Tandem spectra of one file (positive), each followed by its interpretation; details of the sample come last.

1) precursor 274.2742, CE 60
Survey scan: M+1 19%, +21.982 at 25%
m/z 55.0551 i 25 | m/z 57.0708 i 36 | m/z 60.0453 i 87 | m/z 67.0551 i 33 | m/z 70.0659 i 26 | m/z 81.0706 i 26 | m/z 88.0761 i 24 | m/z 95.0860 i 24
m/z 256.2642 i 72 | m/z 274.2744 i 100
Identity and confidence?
Composition C16H36NO2+; not identified further. Retention time: 4.9 min.
Structure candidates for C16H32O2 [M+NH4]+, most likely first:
- 0.21 Palmitic acid, CCCCCCCCCCCCCCCC(=O)O
- 0.79 none of these
Peaks:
- 274.2744 = precursor
- 256.2642 = C16H34NO+
- 95.0860 = C7H11+
- 88.0761 = C4H10NO+
- 81.0706 = C6H9+
- 70.0659 = C4H8N+
- 67.0551 = C5H7+
- 60.0453 = C2H6NO+
- 57.0708 = C4H9+
- 55.0551 = C4H7+

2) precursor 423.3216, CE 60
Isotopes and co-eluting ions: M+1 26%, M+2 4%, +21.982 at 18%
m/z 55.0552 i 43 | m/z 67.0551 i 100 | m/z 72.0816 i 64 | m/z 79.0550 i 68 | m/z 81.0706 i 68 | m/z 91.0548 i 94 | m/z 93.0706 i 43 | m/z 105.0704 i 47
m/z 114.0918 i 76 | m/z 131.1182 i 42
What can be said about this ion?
Best ion formula, uncertain: C24H43N2O4+. Retention time: 4.9 min.
Peaks:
- 131.1182 = C6H15N2O+
- 114.0918 = C6H12NO+
- 105.0704 = C8H9+
- 93.0706 = C7H9+
- 91.0548 = C7H7+
- 81.0706 = C6H9+
- 79.0550 = C6H7+
- 72.0816 = C4H10N+
- 67.0551 = C5H7+
- 55.0552 = C4H7+

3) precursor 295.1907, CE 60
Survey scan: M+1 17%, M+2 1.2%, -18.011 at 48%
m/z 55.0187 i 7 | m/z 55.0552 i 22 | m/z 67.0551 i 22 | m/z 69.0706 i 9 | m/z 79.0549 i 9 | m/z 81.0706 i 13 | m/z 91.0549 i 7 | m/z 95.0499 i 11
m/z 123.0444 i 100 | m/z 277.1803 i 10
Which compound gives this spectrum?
Likely formula C17H26O4 ([M+H]+, ion C17H27O4+). Retention time: 5.1 min.
Structure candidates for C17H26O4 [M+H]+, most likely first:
- 0.12 O=C(O)CCCCCCCCCCc1cc(O)cc(O)c1 (in silico)
- 0.04 11-(3,4-dihydroxyphenyl)undecanoic acid, O=C(O)CCCCCCCCCCc1ccc(O)c(O)c1
- 0.03 1-(3,5-dihydroxyphenyl)nonan-2-yl acetate, CCCCCCCC(Cc1cc(O)cc(O)c1)OC(C)=O
- 0.81 none of these
Peaks:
- 277.1803 = C17H25O3+
- 123.0444 = C7H7O2+
- 95.0499 = C6H7O+
- 91.0549 = C7H7+
- 81.0706 = C6H9+
- 79.0549 = C6H7+
- 69.0706 = C5H9+
- 67.0551 = C5H7+
- 55.0552 = C4H7+
- 55.0187 = C3H3O+

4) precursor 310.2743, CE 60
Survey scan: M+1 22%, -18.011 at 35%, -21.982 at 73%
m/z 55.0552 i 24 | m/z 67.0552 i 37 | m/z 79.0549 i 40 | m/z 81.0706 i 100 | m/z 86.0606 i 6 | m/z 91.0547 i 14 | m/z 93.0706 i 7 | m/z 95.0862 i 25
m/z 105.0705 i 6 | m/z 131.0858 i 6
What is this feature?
Composition C19H36NO2+; not identified further. Retention time: 5.1 min.
Peaks:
- 131.0858 = C10H11+
- 105.0705 = C8H9+
- 95.0862 = C7H11+
- 93.0706 = C7H9+
- 91.0547 = C7H7+
- 86.0606 = C4H8NO+
- 81.0706 = C6H9+
- 79.0549 = C6H7+
- 67.0552 = C5H7+
- 55.0552 = C4H7+

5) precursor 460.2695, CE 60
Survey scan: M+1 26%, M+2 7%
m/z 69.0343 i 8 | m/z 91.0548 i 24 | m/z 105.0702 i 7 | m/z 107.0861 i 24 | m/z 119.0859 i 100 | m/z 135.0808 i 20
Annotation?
Formula only (level 4): ion C26H38NO6+; adduct uncertain. Retention time: 6.1 min.
Peaks:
- 135.0808 = C9H11O+
- 119.0859 = C9H11+
- 107.0861 = C8H11+
- 105.0702 = C8H9+
- 91.0548 = C7H7+
- 69.0343 = C4H5O+

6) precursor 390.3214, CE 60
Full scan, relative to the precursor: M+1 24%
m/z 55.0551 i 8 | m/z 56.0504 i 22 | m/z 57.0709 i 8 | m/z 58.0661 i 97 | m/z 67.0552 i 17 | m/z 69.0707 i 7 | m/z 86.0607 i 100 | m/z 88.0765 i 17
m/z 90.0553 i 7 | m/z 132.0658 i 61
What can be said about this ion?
Likely formula C21H43NO5 ([M+H]+, ion C21H44NO5+). Retention time: 6.2 min.
Peaks:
- 132.0658 = C5H10NO3+
- 90.0553 = C3H8NO2+
- 88.0765 = C4H10NO+
- 86.0607 = C4H8NO+
- 69.0707 = C5H9+
- 67.0552 = C5H7+
- 58.0661 = C3H8N+
- 57.0709 = C4H9+
- 56.0504 = C3H6N+
- 55.0551 = C4H7+

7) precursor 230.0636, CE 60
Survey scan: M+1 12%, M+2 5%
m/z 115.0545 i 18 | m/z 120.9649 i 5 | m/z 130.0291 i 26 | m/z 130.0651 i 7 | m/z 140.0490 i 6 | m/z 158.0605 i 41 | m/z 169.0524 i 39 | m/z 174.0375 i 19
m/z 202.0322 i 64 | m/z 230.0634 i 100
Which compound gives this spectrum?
Composition C13H12NOS+; not identified further. Retention time: 6.5 min.
Peaks:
- 230.0634 = precursor
- 202.0322 = C11H8NOS+
- 174.0375 = C10H8NS+
- 169.0524 = C11H7NO+•
- 158.0605 = C10H8NO+
- 130.0651 = C9H8N+
- 115.0545 = C9H7+

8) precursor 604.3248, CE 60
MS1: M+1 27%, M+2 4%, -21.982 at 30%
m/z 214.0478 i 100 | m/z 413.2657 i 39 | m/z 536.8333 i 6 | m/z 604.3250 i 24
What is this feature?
Likely formula C34H47NO7 ([M+Na]+, ion C34H47NNaO7+). Likely class: Steroids and steroid derivatives. This ion alone may not settle the call. Retention time: 6.8 min.
Peaks:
- 604.3250 = precursor
- 214.0478 = C10H9NNaO3+

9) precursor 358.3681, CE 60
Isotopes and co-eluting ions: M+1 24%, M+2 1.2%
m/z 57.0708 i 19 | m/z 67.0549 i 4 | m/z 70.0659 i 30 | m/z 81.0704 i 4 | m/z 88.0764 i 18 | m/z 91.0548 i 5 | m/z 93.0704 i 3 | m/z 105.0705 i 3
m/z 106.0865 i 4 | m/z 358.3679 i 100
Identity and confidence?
Composition C22H48NO2+; not identified further. Retention time: 7.2 min.
Peaks:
- 358.3679 = precursor
- 93.0704 = C7H9+
- 81.0704 = C6H9+
- 67.0549 = C5H7+
- 57.0708 = C4H9+

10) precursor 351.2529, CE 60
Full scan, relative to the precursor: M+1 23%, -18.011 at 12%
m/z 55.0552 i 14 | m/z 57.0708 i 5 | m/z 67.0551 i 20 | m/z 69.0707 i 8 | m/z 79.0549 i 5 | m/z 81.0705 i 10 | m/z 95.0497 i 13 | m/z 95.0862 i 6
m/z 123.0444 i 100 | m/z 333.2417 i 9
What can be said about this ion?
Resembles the [M+H]+ spectrum of [1-(3,5-dihydroxyphenyl)-12-hydroxytridecan-2-yl] acetate (CC(=O)OC(CCCCCCCCCC(C)O)Cc1cc(O)cc(O)c1, m/z 367.2479); the precursor differs by -O. (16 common, 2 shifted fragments) Ion C21H35O4+, neutral C21H34O4. Treat the relationship as a lead only. Retention time: 7.3 min.
Peaks:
- 123.0444 = C7H7O2+
- 95.0862 = C7H11+
- 95.0497 = C6H7O+
- 81.0705 = C6H9+
- 79.0549 = C6H7+
- 69.0707 = C5H9+
- 67.0551 = C5H7+
- 57.0708 = C4H9+
- 55.0552 = C4H7+

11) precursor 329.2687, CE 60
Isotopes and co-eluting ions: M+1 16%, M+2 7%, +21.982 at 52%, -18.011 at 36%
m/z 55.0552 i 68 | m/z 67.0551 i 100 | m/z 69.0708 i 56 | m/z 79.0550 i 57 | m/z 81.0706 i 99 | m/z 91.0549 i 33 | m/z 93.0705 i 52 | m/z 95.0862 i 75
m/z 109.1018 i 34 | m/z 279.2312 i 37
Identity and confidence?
Likely formula C19H36O4 ([M+H]+, ion C19H37O4+). Retention time: 7.5 min.
Peaks:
- 109.1018 = C8H13+
- 95.0862 = C7H11+
- 93.0705 = C7H9+
- 91.0549 = C7H7+
- 81.0706 = C6H9+
- 79.0550 = C6H7+
- 69.0708 = C5H9+
- 67.0551 = C5H7+
- 55.0552 = C4H7+

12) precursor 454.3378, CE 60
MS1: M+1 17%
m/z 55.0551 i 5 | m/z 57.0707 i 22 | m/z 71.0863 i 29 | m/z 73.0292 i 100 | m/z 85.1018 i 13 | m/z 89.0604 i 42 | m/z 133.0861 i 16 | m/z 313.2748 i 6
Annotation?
Best ion formula, uncertain: C22H48NO8+. Retention time: 8.3 min.
Peaks:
- 313.2748 = C19H37O3+
- 133.0861 = C6H13O3+
- 89.0604 = C4H9O2+
- 85.1018 = C6H13+
- 73.0292 = C3H5O2+
- 71.0863 = C5H11+
- 57.0707 = C4H9+
- 55.0551 = C4H7+

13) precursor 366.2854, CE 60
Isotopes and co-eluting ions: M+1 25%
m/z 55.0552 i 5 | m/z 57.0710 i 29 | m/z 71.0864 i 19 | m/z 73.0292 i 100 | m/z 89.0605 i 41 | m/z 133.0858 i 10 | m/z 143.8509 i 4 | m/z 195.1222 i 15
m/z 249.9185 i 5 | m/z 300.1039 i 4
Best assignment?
Likely formula C18H36O6 ([M+NH4]+, ion C18H40NO6+). Retention time: 8.5 min.
Peaks:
- 133.0858 = C6H13O3+
- 89.0605 = C4H9O2+
- 73.0292 = C3H5O2+
- 71.0864 = C5H11+
- 57.0710 = C4H9+
- 55.0552 = C4H7+

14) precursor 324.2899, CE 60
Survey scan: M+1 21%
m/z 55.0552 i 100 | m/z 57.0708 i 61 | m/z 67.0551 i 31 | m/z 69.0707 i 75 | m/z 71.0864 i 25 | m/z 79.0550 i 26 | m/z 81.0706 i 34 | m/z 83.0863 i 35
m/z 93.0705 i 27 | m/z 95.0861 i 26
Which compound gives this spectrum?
Composition C20H38NO2+; not identified further. Retention time: 8.9 min.
Peaks:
- 95.0861 = C7H11+
- 93.0705 = C7H9+
- 83.0863 = C6H11+
- 81.0706 = C6H9+
- 79.0550 = C6H7+
- 71.0864 = C5H11+
- 69.0707 = C5H9+
- 67.0551 = C5H7+
- 57.0708 = C4H9+
- 55.0552 = C4H7+

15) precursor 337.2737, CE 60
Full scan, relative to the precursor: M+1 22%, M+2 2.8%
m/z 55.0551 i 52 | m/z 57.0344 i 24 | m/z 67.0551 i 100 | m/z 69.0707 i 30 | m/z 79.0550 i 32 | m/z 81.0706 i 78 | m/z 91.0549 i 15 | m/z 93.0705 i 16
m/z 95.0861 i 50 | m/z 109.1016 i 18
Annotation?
Composition C21H37O3+; not identified further. May be an in-source fragment. Retention time: 9.6 min.
Peaks:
- 109.1016 = C8H13+
- 95.0861 = C7H11+
- 93.0705 = C7H9+
- 91.0549 = C7H7+
- 81.0706 = C6H9+
- 79.0550 = C6H7+
- 69.0707 = C5H9+
- 67.0551 = C5H7+
- 57.0344 = C3H5O+
- 55.0551 = C4H7+

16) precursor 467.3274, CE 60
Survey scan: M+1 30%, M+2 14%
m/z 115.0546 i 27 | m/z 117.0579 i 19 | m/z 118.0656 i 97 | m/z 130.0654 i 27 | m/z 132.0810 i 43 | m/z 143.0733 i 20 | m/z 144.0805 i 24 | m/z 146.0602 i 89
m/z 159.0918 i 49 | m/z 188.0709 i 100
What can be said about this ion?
Composition C29H43N2O3+; not identified further. Likely class: Carboxylic acids and derivatives. Retention time: 9.8 min.
Peaks:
- 188.0709 = C11H10NO2+
- 159.0918 = C10H11N2+
- 146.0602 = C9H8NO+
- 143.0733 = C10H9N+•
- 132.0810 = C9H10N+
- 130.0654 = C9H8N+
- 118.0656 = C8H8N+
- 117.0579 = C8H7N+•
- 115.0546 = C9H7+

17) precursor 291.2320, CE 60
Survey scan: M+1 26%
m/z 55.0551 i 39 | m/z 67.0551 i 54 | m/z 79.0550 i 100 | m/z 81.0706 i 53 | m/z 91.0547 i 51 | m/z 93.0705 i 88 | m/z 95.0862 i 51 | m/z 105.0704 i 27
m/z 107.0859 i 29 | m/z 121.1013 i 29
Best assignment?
Composition C19H31O2+; not identified further. Likely class: Fatty Acyls. Retention time: 10.0 min.
Peaks:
- 121.1013 = C9H13+
- 107.0859 = C8H11+
- 105.0704 = C8H9+
- 95.0862 = C7H11+
- 93.0705 = C7H9+
- 91.0547 = C7H7+
- 81.0706 = C6H9+
- 79.0550 = C6H7+
- 67.0551 = C5H7+
- 55.0551 = C4H7+

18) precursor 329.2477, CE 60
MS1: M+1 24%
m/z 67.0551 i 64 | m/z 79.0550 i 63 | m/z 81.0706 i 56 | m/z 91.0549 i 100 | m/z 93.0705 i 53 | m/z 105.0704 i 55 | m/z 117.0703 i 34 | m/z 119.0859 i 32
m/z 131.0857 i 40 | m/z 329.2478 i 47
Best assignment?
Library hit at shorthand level: FA 22:6 | C22H32O2 | [M+H]+. Retention time: 10.1 min.
Peaks:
- 329.2478 = precursor
- 131.0857 = C10H11+
- 119.0859 = C9H11+
- 117.0703 = C9H9+
- 105.0704 = C8H9+
- 93.0705 = C7H9+
- 91.0549 = C7H7+
- 81.0706 = C6H9+
- 79.0550 = C6H7+
- 67.0551 = C5H7+

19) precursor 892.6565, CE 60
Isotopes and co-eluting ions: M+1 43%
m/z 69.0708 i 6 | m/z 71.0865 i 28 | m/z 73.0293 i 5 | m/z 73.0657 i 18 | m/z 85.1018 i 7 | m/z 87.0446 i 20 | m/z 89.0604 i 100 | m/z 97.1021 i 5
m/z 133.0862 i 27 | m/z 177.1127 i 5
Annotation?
Likely formula C44H90O16 ([M+NH4]+, ion C44H94NO16+). Retention time: 10.7 min.
Structure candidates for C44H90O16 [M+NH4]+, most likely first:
- 0.48 CCCCCCCCCCCCCCOCCOCCOCCOCCOCCOCCOCCOCCOCCOCCOCCOCCOCCOCCOCCO
- 0.52 none of these
Peaks:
- 177.1127 = C8H17O4+
- 133.0862 = C6H13O3+
- 97.1021 = C7H13+
- 89.0604 = C4H9O2+
- 87.0446 = C4H7O2+
- 85.1018 = C6H13+
- 73.0657 = C4H9O+
- 73.0293 = C3H5O2+
- 71.0865 = C5H11+
- 69.0708 = C5H9+

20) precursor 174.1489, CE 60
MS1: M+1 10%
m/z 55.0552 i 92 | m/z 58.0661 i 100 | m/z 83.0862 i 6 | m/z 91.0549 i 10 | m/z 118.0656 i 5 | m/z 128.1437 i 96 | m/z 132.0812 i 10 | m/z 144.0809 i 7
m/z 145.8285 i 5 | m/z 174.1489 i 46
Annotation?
Likely formula C9H19NO2 ([M+H]+, ion C9H20NO2+). Likely class: Carboxylic acids and derivatives. Retention time: 12.3 min.
Peaks:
- 174.1489 = precursor
- 128.1437 = C8H18N+
- 91.0549 = C7H7+
- 83.0862 = C6H11+
- 58.0661 = C3H8N+
- 55.0552 = C4H7+

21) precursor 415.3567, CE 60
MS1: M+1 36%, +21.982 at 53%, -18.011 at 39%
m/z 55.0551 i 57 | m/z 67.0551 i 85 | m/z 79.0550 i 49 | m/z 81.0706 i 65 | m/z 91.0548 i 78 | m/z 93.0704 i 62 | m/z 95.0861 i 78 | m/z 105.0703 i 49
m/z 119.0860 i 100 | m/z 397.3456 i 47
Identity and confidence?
Composition C28H47O2+; not identified further. Retention time: 12.7 min.
Peaks:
- 119.0860 = C9H11+
- 105.0703 = C8H9+
- 95.0861 = C7H11+
- 93.0704 = C7H9+
- 91.0548 = C7H7+
- 81.0706 = C6H9+
- 79.0550 = C6H7+
- 67.0551 = C5H7+
- 55.0551 = C4H7+

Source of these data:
Instrument: Thermo Q Exactive Orbitrap
This injection: run type: pooled QC; chromatography: Reversed phase; ACQUITY UPLC HSS T3 (100 x 2.1mm, 1.8um); duration: 2 weeks; material: Feces
Project: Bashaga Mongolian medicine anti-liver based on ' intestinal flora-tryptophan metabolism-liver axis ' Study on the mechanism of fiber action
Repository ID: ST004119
